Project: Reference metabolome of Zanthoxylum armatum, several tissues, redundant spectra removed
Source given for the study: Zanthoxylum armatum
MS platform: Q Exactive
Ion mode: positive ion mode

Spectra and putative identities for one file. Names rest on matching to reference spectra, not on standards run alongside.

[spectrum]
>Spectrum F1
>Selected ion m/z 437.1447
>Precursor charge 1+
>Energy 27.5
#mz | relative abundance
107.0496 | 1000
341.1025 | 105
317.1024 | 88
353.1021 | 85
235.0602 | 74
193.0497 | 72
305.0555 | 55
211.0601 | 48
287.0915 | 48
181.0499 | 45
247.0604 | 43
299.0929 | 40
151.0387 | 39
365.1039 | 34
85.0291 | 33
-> Neutral formula C21H24O10 ([M+H]+); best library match Nothofagin, SMILES O=C(CCc1ccc(O)cc1)c1c(O)cc(O)c(C2OC(CO)C(O)C(O)C2O)c1O. The spectrum does not separate it from Phloridzin (O=C(CCc1ccc(O)cc1)c1c(O)cc(O)cc1OC1OC(CO)C(O)C(O)C1O). (Phenylpropanoids and polyketides / Linear 1,3-diarylpropanoids).
Fragment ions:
m/z 365.1039 C21H17O6+ loss of H8O4
m/z 353.1021 C20H17O6+ loss of CH8O4
m/z 341.1025 C19H17O6+ loss of C2H8O4
m/z 317.1024 C17H17O6+ loss of C4H8O4
m/z 299.0929 C17H15O5+ loss of C4H10O5
m/z 287.0915 C16H15O5+ loss of C5H10O5
m/z 247.0604 C13H11O5+ loss of C8H14O5
m/z 235.0602 C12H11O5+
m/z 211.0601 C10H11O5+
m/z 193.0497 C10H9O4+
m/z 181.0499 C9H9O4+
m/z 151.0387 C8H7O3+
m/z 107.0496 C7H7O+
m/z 85.0291 C4H5O2+

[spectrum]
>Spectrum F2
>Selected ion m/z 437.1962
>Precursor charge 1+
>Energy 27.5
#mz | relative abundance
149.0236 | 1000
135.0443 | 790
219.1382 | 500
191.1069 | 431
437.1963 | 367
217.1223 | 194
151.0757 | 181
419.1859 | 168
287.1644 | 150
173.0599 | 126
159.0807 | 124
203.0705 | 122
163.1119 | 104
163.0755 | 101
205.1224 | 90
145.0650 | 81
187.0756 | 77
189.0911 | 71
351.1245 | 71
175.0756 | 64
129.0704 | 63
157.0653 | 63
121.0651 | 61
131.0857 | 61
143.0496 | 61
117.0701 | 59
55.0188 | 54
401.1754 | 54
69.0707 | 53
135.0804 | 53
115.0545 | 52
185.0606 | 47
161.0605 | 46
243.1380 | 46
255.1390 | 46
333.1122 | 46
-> Ion formula probably C26H29O6+. (p = 0.85).
Fragment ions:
m/z 437.1963 C26H29O6+ precursor
m/z 419.1859 C26H27O5+ loss of H2O
m/z 401.1754 C26H25O4+ loss of 2 H2O
m/z 351.1245 C21H19O5+ loss of C5H10O
m/z 333.1122 C21H17O4+ loss of C5H12O2
m/z 287.1644 C18H23O3+ loss of C8H6O3
m/z 255.1390 C17H19O2+ loss of C9H10O4
m/z 243.1380 C16H19O2+ loss of C10H10O4
m/z 219.1382 C14H19O2+
m/z 217.1223 C14H17O2+
m/z 205.1224 C13H17O2+
m/z 203.0705 C12H11O3+
m/z 191.1069 C12H15O2+
m/z 189.0911 C12H13O2+
m/z 187.0756 C12H11O2+
m/z 185.0606 C12H9O2+
m/z 175.0756 C11H11O2+
m/z 173.0599 C11H9O2+
m/z 163.1119 C11H15O+
m/z 163.0755 C10H11O2+
m/z 161.0605 C10H9O2+
m/z 159.0807 C11H11O+
m/z 157.0653 C11H9O+
m/z 151.0757 C9H11O2+
m/z 149.0236 C8H5O3+
m/z 145.0650 C10H9O+
m/z 143.0496 C10H7O+
m/z 135.0804 C9H11O+
m/z 135.0443 C8H7O2+
m/z 131.0857 C10H11+
m/z 129.0704 C10H9+
m/z 121.0651 C8H9O+
m/z 117.0701 C9H9+
m/z 115.0545 C9H7+
m/z 69.0707 C5H9+
m/z 55.0188 C3H3O+

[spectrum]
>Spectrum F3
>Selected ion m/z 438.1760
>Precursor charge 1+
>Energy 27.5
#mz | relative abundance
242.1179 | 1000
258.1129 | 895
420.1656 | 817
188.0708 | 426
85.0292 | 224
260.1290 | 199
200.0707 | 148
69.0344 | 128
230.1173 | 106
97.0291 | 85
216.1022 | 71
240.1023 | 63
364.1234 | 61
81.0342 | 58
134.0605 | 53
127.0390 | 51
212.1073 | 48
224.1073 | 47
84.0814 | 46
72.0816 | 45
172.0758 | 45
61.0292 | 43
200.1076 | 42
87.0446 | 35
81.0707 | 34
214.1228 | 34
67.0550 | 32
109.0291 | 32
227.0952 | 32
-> C21H28NO9+; most likely C21H27NO9 as [M+H]+. No structure assigned. (p = 0.98).
Fragment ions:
m/z 420.1656 C21H26NO8+ loss of H2O
m/z 260.1290 C15H18NO3+ loss of C6H10O6
m/z 258.1129 C15H16NO3+ loss of C6H12O6
m/z 242.1179 C15H16NO2+ loss of C6H12O7
m/z 240.1023 C15H14NO2+ loss of C6H14O7
m/z 230.1173 C14H16NO2+
m/z 224.1073 C15H14NO+
m/z 216.1022 C13H14NO2+
m/z 212.1073 C14H14NO+
m/z 200.1076 C13H14NO+
m/z 200.0707 C12H10NO2+
m/z 188.0708 C11H10NO2+
m/z 172.0758 C11H10NO+
m/z 134.0605 C8H8NO+
m/z 127.0390 C6H7O3+
m/z 97.0291 C5H5O2+
m/z 85.0292 C4H5O2+
m/z 84.0814 C5H10N+
m/z 81.0342 C5H5O+
m/z 72.0816 C4H10N+
m/z 69.0344 C4H5O+
m/z 61.0292 C2H5O2+
